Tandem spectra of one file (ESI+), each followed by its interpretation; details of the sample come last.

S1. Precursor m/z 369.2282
{"mz_array": [81.0701, 87.0443, 89.0599, 95.0859, 109.1016, 119.0859, 121.0650, 121.1013, 133.0862, 133.1017, 151.0965, 161.0963, 163.0757, 177.1278, 207.1021, 219.1382, 263.1645, 277.2165, 313.1651], "intensity_array": [1, 59, 4, 1, 1, 1, 67, 1, 4, 1, 1, 3, 17, 83, 100, 4, 14, 1, 2], "assignment": ["", "C4H7O2+", "", "", "", "", "C8H9O+", "", "C6H13O3+", "", "", "", "C10H11O2+", "C12H17O+", "C12H15O3+", "", "C16H23O3+", "", ""]}
Interpretation: The ion is C20H33O6+. Likely class: Benzene and substituted derivatives. Estimated probability 1.00. Elutes at 529 s.

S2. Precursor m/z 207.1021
{"mz_array": [81.0701, 87.0443, 91.0544, 93.0699, 95.0493, 95.0857, 99.0442, 105.0703, 107.0855, 109.1012, 119.0858, 121.0651, 121.1012, 123.0808, 133.0651, 133.1015, 134.0684, 137.0963, 145.1012, 147.0443, 147.0809, 147.1172, 149.0967, 151.0757, 161.0965, 161.1330, 165.0915, 165.1137, 165.1282, 175.0758, 175.1119, 189.0917, 189.1273, 189.1642, 207.1014], "intensity_array": [2, 32, 2, 1, 1, 2, 1, 4, 2, 1, 5, 100, 2, 2, 3, 5, 3, 1, 1, 1, 3, 7, 2, 2, 2, 4, 1, 1, 2, 2, 2, 1, 3, 1, 7], "assignment": ["", "C4H7O2+", "", "", "", "", "", "C8H9+", "", "", "C9H11+ loss of C3H4O3", "C8H9O+ loss of C4H6O2", "", "", "", "C10H13+ loss of C2H2O3", "", "", "", "", "", "", "", "", "", "", "", "", "", "", "", "", "", "", "C12H15O3+ (precursor)"]}
Interpretation: The ion is C12H15O3+. Estimated probability 1.00. Elutes at 529 s.

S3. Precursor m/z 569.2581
{"mz_array": [79.0544, 81.0701, 83.0493, 89.0595, 95.0856, 99.0441, 101.0602, 107.0857, 109.0652, 111.0441, 119.0858, 125.0963, 129.0548, 131.0861, 133.1015, 135.1177, 139.0370, 149.0961, 157.0862, 157.1006, 159.0809, 159.1167, 169.0861, 187.0970, 209.0790, 227.0897, 227.1277, 245.1374, 267.1212, 325.1266, 365.1568, 413.1800, 453.2087, 488.2341, 525.3173, 569.2560], "intensity_array": [2, 3, 2, 5, 6, 11, 2, 3, 2, 13, 2, 6, 3, 2, 3, 2, 8, 2, 6, 2, 2, 2, 3, 6, 6, 11, 2, 7, 3, 24, 8, 11, 15, 2, 3, 100], "assignment": ["C6H7+", "C6H9+", "C5H7O+", "C4H9O2+", "C7H11+", "C5H7O2+", "C5H9O2+", "C8H11+", "C7H9O+", "C6H7O2+", "C9H11+", "C8H13O+", "C6H9O3+", "C10H11+", "C10H13+", "C10H15+", "C5H8NaO3+", "C10H13O+", "C8H13O3+", "C12H13+", "C11H11O+", "C12H15+", "C9H13O3+", "C9H15O4+", "C9H14NaO4+", "C9H16NaO5+", "C12H19O4+", "C10H22NaO5+", "C12H20NaO5+", "C14H22NaO7+", "C17H26NaO7+", "", "C21H34NaO9+", "", "", "C26H42NaO12+ (precursor)"]}
Interpretation: Ion C26H42NaO12+, likely [M+Na]+ of C26H42O12; structure open. Likely class: Carboxylic acids and derivatives. Another ion of the same compound would help confirm this. Estimated probability 0.92. Elutes at 532 s.

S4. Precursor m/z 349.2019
{"mz_array": [93.0701, 95.0857, 107.0858, 119.0857, 133.1013, 135.0806, 145.1013, 157.1016, 159.1172, 163.1121, 171.1173, 173.0966, 175.1125, 183.1169, 185.1326, 193.0862, 197.1328, 203.1069, 211.1484, 219.1019, 221.1175, 225.1647, 229.1230, 247.0970, 257.1544, 261.1489, 265.1071, 269.1906, 271.1701, 275.1642, 285.1854, 303.1958, 313.1800, 317.1382, 331.1905, 349.2014], "intensity_array": [24, 28, 35, 24, 25, 22, 22, 24, 26, 26, 28, 31, 24, 34, 22, 45, 33, 45, 45, 46, 36, 22, 41, 26, 100, 23, 28, 27, 28, 49, 64, 26, 52, 27, 73, 94], "assignment": ["C7H9+", "C7H11+", "C8H11+", "C9H11+", "C10H13+", "C9H11O+", "C11H13+", "C12H13+", "C12H15+", "C11H15O+", "C13H15+", "C12H13O+", "C12H15O+", "C14H15+", "C14H17+", "C11H13O3+", "C15H17+", "C13H15O2+", "C16H19+", "C13H15O3+", "C13H17O3+", "C17H21+", "C15H17O2+", "C14H15O4+", "C17H21O2+ loss of C3H8O3", "C16H21O3+ loss of C4H8O2", "C14H17O5+ loss of C6H12", "C19H25O+ loss of CH4O4", "C18H23O2+ loss of C2H6O3", "C17H23O3+ loss of C3H6O2", "C19H25O2+ loss of CH2O2 + H2O", "C19H27O3+ loss of CH2O2", "C20H25O3+ loss of 2 H2O", "", "C20H27O4+ loss of H2O", "C20H29O5+ (precursor)"]}
Interpretation: The ion is C20H29O5+. Estimated probability 1.00. Elutes at 532 s.

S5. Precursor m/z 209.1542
{"mz_array": [79.0546, 81.0703, 84.9600, 85.0651, 91.0545, 93.0701, 95.0857, 97.0650, 99.0806, 105.0701, 107.0858, 109.0651, 109.1014, 111.0807, 119.0858, 121.0650, 121.1014, 123.0808, 123.1170, 125.0961, 131.0858, 133.1015, 135.0807, 135.1170, 139.1117, 143.9973, 145.1012, 147.1172, 149.0966, 149.1328, 151.1122, 153.0918, 163.1485, 173.1329, 191.1436, 209.1544], "intensity_array": [8, 34, 18, 19, 9, 18, 77, 23, 9, 33, 100, 9, 9, 7, 8, 6, 18, 7, 6, 8, 32, 76, 16, 11, 5, 5, 10, 14, 13, 17, 31, 8, 14, 46, 31, 28], "assignment": ["C6H7+", "C6H9+", "", "C5H9O+", "C7H7+", "C7H9+", "C7H11+", "C6H9O+", "C6H11O+", "C8H9+", "C8H11+", "C7H9O+", "C8H13+", "C7H11O+ loss of C6H10O", "C9H11+ loss of C4H10O2", "C8H9O+ loss of C5H12O", "C9H13+ loss of C4H8O2", "C8H11O+ loss of C5H10O", "C9H15+ loss of C4H6O2", "C8H13O+ loss of C5H8O", "C10H11+ loss of C3H10O2", "C10H13+ loss of C3H8O2", "C9H11O+ loss of C4H10O", "C10H15+ loss of C3H6O2", "C9H15O+ loss of C4H6O", "", "C11H13+ loss of C2H8O2", "C11H15+ loss of C2H6O2", "C10H13O+ loss of C3H8O", "C11H17+ loss of C2H4O2", "C10H15O+ loss of C3H6O", "C9H13O2+ loss of C4H8", "C12H19+ loss of CH2O2", "C13H17+ loss of 2 H2O", "C13H19O+ loss of H2O", "C13H21O2+ (precursor)"]}
Interpretation: The ion is C13H21O2+. Estimated probability 1.00. Elutes at 534 s.

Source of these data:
Source given for the study: environmental samples
MS platform: Q Exactive
Material: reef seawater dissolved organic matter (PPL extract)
Extract: solid-phase extraction (PPL)
Setting: coral reef, Moorea
Data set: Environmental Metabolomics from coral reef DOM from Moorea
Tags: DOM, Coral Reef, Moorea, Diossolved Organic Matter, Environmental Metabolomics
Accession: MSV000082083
